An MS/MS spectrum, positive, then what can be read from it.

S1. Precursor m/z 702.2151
167.0204 (12) = C7H5NO4+•
223.0371 (45)
225.0160 (19)
284.9908 (26)
299.0441 (57)
300.0455 (15)
355.0566 (100)
356.0574 (31)
357.0555 (20)
359.0151 (52)
360.0149 (14)
371.0882 (25)
372.0905 (12)
429.0808 (25)
Best formula C30H34F3N3O13 as [M+H]+; not identified further. Elutes at 6.8 min.

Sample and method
Acquired on: impact HD
Run type: blank
Dataset: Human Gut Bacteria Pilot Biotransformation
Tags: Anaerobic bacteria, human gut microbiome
